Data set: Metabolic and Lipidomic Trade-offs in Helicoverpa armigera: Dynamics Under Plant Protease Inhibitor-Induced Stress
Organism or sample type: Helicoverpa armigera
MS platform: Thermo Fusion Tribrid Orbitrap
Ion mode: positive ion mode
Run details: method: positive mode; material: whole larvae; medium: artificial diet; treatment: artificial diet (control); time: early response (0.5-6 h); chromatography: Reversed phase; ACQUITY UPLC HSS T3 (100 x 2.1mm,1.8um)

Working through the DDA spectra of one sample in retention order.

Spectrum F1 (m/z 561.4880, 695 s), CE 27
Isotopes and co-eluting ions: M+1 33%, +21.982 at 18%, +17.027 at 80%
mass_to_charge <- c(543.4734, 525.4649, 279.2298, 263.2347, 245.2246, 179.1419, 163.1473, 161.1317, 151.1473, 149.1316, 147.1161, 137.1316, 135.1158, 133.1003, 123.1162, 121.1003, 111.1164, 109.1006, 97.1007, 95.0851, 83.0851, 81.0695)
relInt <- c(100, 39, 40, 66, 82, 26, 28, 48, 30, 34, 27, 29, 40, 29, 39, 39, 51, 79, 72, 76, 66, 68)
assignment <- c("C36H63O3+ loss of H2O", "C36H61O2+ loss of 2 H2O", "C18H31O2+", "C18H31O+", "C18H29+", "C12H19O+", "C12H19+", "C12H17+", "C11H19+", "C11H17+", "C11H15+", "C10H17+", "C10H15+", "C10H13+", "C9H15+", "C9H13+", "C8H15+", "C8H13+", "C7H13+", "C7H11+", "C6H11+", "C6H9+")
Call: Ion formula C36H65O4+; adduct and structure open. Likely class: Fatty Acyls. Estimated probability 0.99.

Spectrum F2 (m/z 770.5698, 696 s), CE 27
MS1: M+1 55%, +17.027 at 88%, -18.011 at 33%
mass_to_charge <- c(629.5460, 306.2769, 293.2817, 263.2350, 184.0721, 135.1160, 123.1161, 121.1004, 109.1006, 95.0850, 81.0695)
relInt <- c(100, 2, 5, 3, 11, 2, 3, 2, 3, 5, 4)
assignment <- c("C41H73O4+ loss of C2H8NO4P", NA, "C20H37O+", NA, "C5H15NO4P+", NA, NA, NA, NA, "C7H11+", "C6H9+")
Call: Ion formula C43H81NO8P+; adduct and structure open. Estimated probability 1.00.

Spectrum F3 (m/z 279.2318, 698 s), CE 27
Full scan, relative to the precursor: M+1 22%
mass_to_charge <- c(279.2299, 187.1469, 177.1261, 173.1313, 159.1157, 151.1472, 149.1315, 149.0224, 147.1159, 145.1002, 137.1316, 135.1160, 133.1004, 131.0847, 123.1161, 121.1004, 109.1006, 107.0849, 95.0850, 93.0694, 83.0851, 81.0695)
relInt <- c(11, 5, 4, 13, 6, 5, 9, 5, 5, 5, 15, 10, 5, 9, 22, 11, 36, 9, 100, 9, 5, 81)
assignment <- c("C18H31O2+ (precursor)", NA, "C12H17O+ loss of C6H14O", NA, NA, "C11H19+ loss of C7H12O2", "C11H17+ loss of C7H14O2", NA, "C11H15+ loss of C7H16O2", "C11H13+ loss of C7H18O2", "C10H17+ loss of C8H14O2", "C10H15+ loss of C8H16O2", "C10H13+ loss of C8H18O2", "C10H11+ loss of C8H20O2", "C9H15+ loss of C9H16O2", "C9H13+ loss of C9H18O2", "C8H13+ loss of C10H18O2", "C8H11+ loss of C10H20O2", "C7H11+ loss of C11H20O2", "C7H9+ loss of C11H22O2", "C6H11+ loss of C12H20O2", "C6H9+ loss of C12H22O2")
Call: C18H30O2, seen as [M+H]+: FA 18:3.

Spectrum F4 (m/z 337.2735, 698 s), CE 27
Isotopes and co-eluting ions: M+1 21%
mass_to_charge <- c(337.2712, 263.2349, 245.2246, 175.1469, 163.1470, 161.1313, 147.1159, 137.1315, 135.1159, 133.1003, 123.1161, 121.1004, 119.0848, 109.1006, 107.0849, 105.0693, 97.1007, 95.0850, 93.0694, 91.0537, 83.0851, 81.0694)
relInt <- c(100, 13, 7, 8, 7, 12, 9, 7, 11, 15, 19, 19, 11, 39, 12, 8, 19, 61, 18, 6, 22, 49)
assignment <- c("C21H37O3+ (precursor)", "C18H31O+ loss of C3H6O2", "C18H29+ loss of C3H8O3", "C13H19+ loss of C8H18O3", "C12H19+ loss of C9H18O3", "C12H17+ loss of C9H20O3", "C11H15+ loss of C10H22O3", "C10H17+", "C10H15+", "C10H13+", "C9H15+", "C9H13+", "C9H11+", "C8H13+", "C8H11+", "C8H9+", "C7H13+", "C7H11+", "C7H9+", "C7H7+", "C6H11+", "C6H9+")
Call: Ion formula C21H37O3+; adduct and structure open. Possibly formed in the source. Estimated probability 1.00.

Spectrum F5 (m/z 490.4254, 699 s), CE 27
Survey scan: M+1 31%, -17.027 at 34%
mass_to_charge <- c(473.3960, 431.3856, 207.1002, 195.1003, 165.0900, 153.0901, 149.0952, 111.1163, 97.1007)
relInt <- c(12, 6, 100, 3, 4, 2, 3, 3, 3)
assignment <- c(NA, "C29H51O2+ loss of C2H5NO", "C12H15O3+", "C11H15O3+", "C10H13O2+", "C9H13O2+", "C10H13O+", "C8H15+", "C7H13+")
Call: Level 3: C31H52O3 | [M+NH4]+ | alpha-TOCHOPHERYL ACETATE or isomer | C1Cc2c(C)c(OC(C)=O)c(C)c(C)c2OC1(C)CCCC(C)CCCC(C)CCCC(C)C Chain isomers are possible. (Lipids and lipid-like molecules / Prenol lipids)
